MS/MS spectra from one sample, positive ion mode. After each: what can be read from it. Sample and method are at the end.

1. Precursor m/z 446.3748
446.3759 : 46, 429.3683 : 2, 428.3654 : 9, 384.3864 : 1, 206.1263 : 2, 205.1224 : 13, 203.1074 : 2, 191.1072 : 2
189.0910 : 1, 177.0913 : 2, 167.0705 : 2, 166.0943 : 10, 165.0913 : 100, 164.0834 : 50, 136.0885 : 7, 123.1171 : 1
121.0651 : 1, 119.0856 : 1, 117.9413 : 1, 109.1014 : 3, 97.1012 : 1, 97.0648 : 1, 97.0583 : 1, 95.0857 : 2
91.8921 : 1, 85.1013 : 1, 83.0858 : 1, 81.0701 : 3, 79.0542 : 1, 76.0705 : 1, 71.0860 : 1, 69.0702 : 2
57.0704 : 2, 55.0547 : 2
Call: Level 4: C27H47N3O2 | [M+H]+. It comes off at 7.3 min.
Peak assignments: 446.3759 precursor; 428.3654 C27H46N3O+ (loss of H2O); 205.1224 C13H17O2+; 165.0913 C10H13O2+; 164.0834 C10H12O2+•

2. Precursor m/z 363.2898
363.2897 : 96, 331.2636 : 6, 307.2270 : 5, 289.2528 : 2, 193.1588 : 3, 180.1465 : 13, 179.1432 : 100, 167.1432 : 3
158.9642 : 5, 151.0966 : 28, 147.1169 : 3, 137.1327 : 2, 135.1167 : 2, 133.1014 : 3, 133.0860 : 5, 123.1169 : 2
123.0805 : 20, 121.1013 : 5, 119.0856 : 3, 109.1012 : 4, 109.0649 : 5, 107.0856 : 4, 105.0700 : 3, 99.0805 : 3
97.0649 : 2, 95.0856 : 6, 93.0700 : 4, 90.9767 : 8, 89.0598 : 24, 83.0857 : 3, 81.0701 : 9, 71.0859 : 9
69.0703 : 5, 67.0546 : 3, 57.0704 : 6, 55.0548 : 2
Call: The ion is C23H39O3+. Confidence 0.93. It comes off at 6.6 min.
Peak assignments: 363.2897 precursor; 331.2636 C22H35O2+ (loss of CH4O); 307.2270 C19H31O3+ (loss of C4H8); 179.1432 C12H19O+; 123.0805 C8H11O+; 109.0649 C7H9O+; 95.0856 C7H11+; 81.0701 C6H9+; 71.0859 C5H11+; 69.0703 C5H9+; 57.0704 C4H9+

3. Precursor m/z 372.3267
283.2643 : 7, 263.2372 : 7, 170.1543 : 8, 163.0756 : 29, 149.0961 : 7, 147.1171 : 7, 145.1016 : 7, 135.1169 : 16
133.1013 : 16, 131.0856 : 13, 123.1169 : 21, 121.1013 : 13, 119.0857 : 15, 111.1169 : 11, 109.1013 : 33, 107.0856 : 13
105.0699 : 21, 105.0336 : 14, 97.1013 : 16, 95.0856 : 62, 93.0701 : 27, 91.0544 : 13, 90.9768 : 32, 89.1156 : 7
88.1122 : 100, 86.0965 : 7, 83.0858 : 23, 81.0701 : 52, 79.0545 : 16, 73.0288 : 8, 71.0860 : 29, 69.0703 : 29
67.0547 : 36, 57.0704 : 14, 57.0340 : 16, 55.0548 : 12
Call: The ion is C25H42NO+. Class: Fatty Acyls. Confidence 1.00. It comes off at 6.7 min.
Ranked candidates: 0.07 amylamine-C20:5, CCC=CCC=CCC=CCC=CCC=CCCCC(=O)NCCCCC as [M+H]+; 0.06 CCCCCNC(=O)CCCC=CCC=CCC=CC=CC(O)CCCCC as [M+H-H2O]+ (in silico); 0.87 none of these
Peak assignments: 263.2372 C18H31O+; 170.1543 C10H20NO+; 149.0961 C10H13O+; 147.1171 C11H15+; 145.1016 C11H13+; 135.1169 C10H15+; 133.1013 C10H13+; 131.0856 C10H11+; 123.1169 C9H15+; 119.0857 C9H11+; 111.1169 C8H15+; 109.1013 C8H13+; 107.0856 C8H11+; 105.0699 C8H9+; 105.0336 C7H5O+; 97.1013 C7H13+; 95.0856 C7H11+; 93.0701 C7H9+; 91.0544 C7H7+; 88.1122 C5H14N+; 86.0965 C5H12N+; 83.0858 C6H11+; 81.0701 C6H9+; 79.0545 C6H7+; 71.0860 C5H11+; 69.0703 C5H9+; 67.0547 C5H7+; 57.0704 C4H9+; 57.0340 C3H5O+; 55.0548 C4H7+

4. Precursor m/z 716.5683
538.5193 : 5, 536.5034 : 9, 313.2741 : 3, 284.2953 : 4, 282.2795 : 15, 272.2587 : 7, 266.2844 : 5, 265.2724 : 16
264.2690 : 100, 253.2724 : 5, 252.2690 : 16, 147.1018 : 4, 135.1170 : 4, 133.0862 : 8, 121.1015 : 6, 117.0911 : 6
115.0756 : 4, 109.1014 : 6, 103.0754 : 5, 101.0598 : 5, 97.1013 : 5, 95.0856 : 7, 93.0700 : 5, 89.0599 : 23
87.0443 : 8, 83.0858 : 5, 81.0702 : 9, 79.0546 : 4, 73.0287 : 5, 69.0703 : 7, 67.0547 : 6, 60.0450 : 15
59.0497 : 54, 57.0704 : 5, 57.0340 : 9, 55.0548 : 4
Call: Ion C40H78NO9+, likely [M+H]+ of C40H77NO9; structure open. Class: Sphingolipids. Confidence 0.98. It comes off at 8.1 min.
Peak assignments: 538.5193 C34H68NO3+; 536.5034 C34H66NO3+; 284.2953 C18H38NO+; 282.2795 C18H36NO+; 272.2587 C16H34NO2+; 266.2844 C18H36N+; 264.2690 C18H34N+; 252.2690 C17H34N+; 147.1018 C7H15O3+; 135.1170 C10H15+; 117.0911 C6H13O2+; 109.1014 C8H13+; 103.0754 C5H11O2+; 101.0598 C5H9O2+; 97.1013 C7H13+; 95.0856 C7H11+; 93.0700 C7H9+; 87.0443 C4H7O2+; 83.0858 C6H11+; 81.0702 C6H9+; 79.0546 C6H7+; 73.0287 C3H5O2+; 69.0703 C5H9+; 67.0547 C5H7+; 60.0450 C2H6NO+; 59.0497 C3H7O+; 57.0704 C4H9+; 57.0340 C3H5O+; 55.0548 C4H7+

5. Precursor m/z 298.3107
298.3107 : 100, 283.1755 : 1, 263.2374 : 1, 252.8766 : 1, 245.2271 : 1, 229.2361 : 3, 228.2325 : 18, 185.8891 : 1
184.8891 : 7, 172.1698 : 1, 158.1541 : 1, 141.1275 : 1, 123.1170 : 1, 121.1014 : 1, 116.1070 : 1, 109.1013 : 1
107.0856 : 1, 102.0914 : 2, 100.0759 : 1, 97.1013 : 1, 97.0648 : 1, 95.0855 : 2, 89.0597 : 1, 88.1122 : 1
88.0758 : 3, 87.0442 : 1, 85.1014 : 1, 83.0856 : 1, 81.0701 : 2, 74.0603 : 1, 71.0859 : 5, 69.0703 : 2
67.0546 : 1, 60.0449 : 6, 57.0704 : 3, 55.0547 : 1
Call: Ion C19H40NO+, likely [M+H]+ of C19H39NO; structure open. Confidence 0.96. It comes off at 6.8 min.
Peak assignments: 298.3107 precursor; 228.2325 C14H30NO+ (loss of C5H10); 158.1541 C9H20NO+; 116.1070 C6H14NO+; 109.1013 C8H13+; 102.0914 C5H12NO+; 100.0759 C5H10NO+; 97.1013 C7H13+; 95.0855 C7H11+; 88.1122 C5H14N+; 88.0758 C4H10NO+; 83.0856 C6H11+; 81.0701 C6H9+; 71.0859 C5H11+; 69.0703 C5H9+; 67.0546 C5H7+; 60.0449 C2H6NO+; 57.0704 C4H9+; 55.0547 C4H7+

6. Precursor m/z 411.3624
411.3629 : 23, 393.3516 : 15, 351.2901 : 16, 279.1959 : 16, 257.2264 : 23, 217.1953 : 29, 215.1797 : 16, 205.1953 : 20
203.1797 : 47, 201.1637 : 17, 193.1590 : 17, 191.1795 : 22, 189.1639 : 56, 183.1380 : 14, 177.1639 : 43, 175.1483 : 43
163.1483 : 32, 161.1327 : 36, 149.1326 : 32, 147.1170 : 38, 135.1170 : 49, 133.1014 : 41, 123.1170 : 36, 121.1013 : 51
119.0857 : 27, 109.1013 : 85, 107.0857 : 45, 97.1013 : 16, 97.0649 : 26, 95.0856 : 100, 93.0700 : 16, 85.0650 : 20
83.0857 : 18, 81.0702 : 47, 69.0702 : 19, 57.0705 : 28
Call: The ion is C29H47O+. Confidence 1.00. It comes off at 6.6 min.
Peak assignments: 411.3629 precursor; 393.3516 C29H45+ (loss of H2O); 257.2264 C19H29+; 217.1953 C16H25+; 215.1797 C16H23+; 205.1953 C15H25+; 203.1797 C15H23+; 201.1637 C15H21+; 193.1590 C13H21O+; 191.1795 C14H23+; 189.1639 C14H21+; 177.1639 C13H21+; 175.1483 C13H19+; 163.1483 C12H19+; 161.1327 C12H17+; 149.1326 C11H17+; 147.1170 C11H15+; 135.1170 C10H15+; 133.1014 C10H13+; 123.1170 C9H15+; 119.0857 C9H11+; 109.1013 C8H13+; 107.0857 C8H11+; 97.1013 C7H13+; 97.0649 C6H9O+; 95.0856 C7H11+; 93.0700 C7H9+; 85.0650 C5H9O+; 83.0857 C6H11+; 81.0702 C6H9+; 69.0702 C5H9+; 57.0705 C4H9+

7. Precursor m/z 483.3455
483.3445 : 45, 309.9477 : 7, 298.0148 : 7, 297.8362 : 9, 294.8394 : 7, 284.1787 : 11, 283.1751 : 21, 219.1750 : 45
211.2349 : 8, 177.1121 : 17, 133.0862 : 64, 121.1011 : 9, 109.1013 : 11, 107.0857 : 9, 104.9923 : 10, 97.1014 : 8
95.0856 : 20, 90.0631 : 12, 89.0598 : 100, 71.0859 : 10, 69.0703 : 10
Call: The ion is C29H48NaO4+. Class: Prenol lipids. Another ion of the same compound would help confirm this. Confidence 0.96. It comes off at 6.9 min.
Peak assignments: 483.3445 precursor; 219.1750 C15H23O+; 109.1013 C8H13+; 107.0857 C8H11+; 97.1014 C7H13+; 95.0856 C7H11+; 71.0859 C5H11+; 69.0703 C5H9+

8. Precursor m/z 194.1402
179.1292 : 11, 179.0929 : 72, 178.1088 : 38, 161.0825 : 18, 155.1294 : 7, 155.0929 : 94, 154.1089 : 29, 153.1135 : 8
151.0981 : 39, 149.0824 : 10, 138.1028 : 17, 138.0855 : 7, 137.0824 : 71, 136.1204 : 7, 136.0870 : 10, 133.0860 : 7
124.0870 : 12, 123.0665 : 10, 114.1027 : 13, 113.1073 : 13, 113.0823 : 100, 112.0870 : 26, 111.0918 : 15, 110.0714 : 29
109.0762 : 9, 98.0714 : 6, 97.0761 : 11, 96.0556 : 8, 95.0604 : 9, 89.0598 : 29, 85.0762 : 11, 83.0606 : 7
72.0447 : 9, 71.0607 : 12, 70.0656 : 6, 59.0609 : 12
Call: The ion is C9H16N5+. Another ion of the same compound would help confirm this. Confidence 0.97. It comes off at 7.4 min.
Peak assignments: 178.1088 C8H12N5+ (loss of CH4); 155.1294 C7H15N4+ (loss of C2HN); 154.1089 C6H12N5+ (loss of C3H4); 153.1135 C7H13N4+ (loss of C2H3N); 151.0981 C7H11N4+ (loss of C2H5N); 149.0824 C7H9N4+ (loss of C2H7N); 138.1028 C7H12N3+ (loss of C2H4N2); 137.0824 C6H9N4+ (loss of C3H7N); 136.0870 C7H10N3+ (loss of C2H6N2); 124.0870 C6H10N3+ (loss of C3H6N2); 123.0665 C5H7N4+ (loss of C4H9N); 114.1027 C5H12N3+ (loss of C4H4N2); 113.1073 C6H13N2+ (loss of C3H3N3); 113.0823 C4H9N4+ (loss of C5H7N); 112.0870 C5H10N3+ (loss of C4H6N2); 111.0918 C6H11N2+ (loss of C3H5N3); 110.0714 C5H8N3+ (loss of C4H8N2); 109.0762 C6H9N2+ (loss of C3H7N3); 98.0714 C4H8N3+ (loss of C5H8N2); 97.0761 C5H9N2+ (loss of C4H7N3); 96.0556 C4H6N3+ (loss of C5H10N2); 95.0604 C5H7N2+ (loss of C4H9N3); 85.0762 C4H9N2+; 83.0606 C4H7N2+; 71.0607 C3H7N2+; 70.0656 C4H8N+; 59.0609 C2H7N2+

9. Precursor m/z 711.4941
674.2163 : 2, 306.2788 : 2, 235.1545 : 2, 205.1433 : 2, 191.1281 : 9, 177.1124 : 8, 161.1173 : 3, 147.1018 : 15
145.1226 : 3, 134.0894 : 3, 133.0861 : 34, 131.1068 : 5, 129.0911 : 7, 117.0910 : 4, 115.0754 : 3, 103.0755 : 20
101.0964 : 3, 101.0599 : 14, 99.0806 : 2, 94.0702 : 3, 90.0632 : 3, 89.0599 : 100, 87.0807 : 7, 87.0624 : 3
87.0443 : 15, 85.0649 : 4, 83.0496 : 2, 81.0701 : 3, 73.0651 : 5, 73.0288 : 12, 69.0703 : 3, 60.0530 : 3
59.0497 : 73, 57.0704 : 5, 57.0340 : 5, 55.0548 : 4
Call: The ion is C38H73NaO8P+. Another ion of the same compound would help confirm this. Confidence 0.93. It comes off at 6.7 min.
Peak assignments: 191.1281 C9H19O4+; 147.1018 C7H15O3+; 131.1068 C7H15O2+; 129.0911 C7H13O2+; 103.0755 C5H11O2+; 101.0599 C5H9O2+; 87.0807 C5H11O+; 87.0443 C4H7O2+; 73.0651 C4H9O+; 73.0288 C3H5O2+; 59.0497 C3H7O+; 57.0704 C4H9+; 57.0340 C3H5O+; 55.0548 C4H7+

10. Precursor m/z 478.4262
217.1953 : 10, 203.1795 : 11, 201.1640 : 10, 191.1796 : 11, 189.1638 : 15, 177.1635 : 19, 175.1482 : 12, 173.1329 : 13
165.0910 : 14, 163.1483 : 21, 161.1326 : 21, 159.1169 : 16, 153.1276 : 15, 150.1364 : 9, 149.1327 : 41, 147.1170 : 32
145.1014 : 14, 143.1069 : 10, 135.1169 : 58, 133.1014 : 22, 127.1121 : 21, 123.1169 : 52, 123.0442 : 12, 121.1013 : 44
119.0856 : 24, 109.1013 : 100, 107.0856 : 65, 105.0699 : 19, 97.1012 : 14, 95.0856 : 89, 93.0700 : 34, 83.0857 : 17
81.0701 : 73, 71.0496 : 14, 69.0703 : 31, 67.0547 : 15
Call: The ion is C30H56NO3+. Class: Prenol lipids. Confidence 1.00. It comes off at 6.5 min.
Peak assignments: 217.1953 C16H25+; 203.1795 C15H23+; 201.1640 C15H21+; 191.1796 C14H23+; 189.1638 C14H21+; 177.1635 C13H21+; 175.1482 C13H19+; 173.1329 C13H17+; 165.0910 C10H13O2+; 163.1483 C12H19+; 161.1326 C12H17+; 159.1169 C12H15+; 153.1276 C10H17O+; 149.1327 C11H17+; 147.1170 C11H15+; 145.1014 C11H13+; 143.1069 C8H15O2+; 135.1169 C10H15+; 133.1014 C10H13+; 127.1121 C8H15O+; 123.1169 C9H15+; 123.0442 C7H7O2+; 119.0856 C9H11+; 109.1013 C8H13+; 107.0856 C8H11+; 105.0699 C8H9+; 97.1012 C7H13+; 95.0856 C7H11+; 93.0700 C7H9+; 83.0857 C6H11+; 81.0701 C6H9+; 71.0496 C4H7O+; 69.0703 C5H9+; 67.0547 C5H7+

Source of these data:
Source: Mus musculus
Acquired on: Q Exactive
Run details: method: C18 positive mode DDA Q Exactive; material: feces
Title: Maternal Infant Mouse Antibiotics
MassIVE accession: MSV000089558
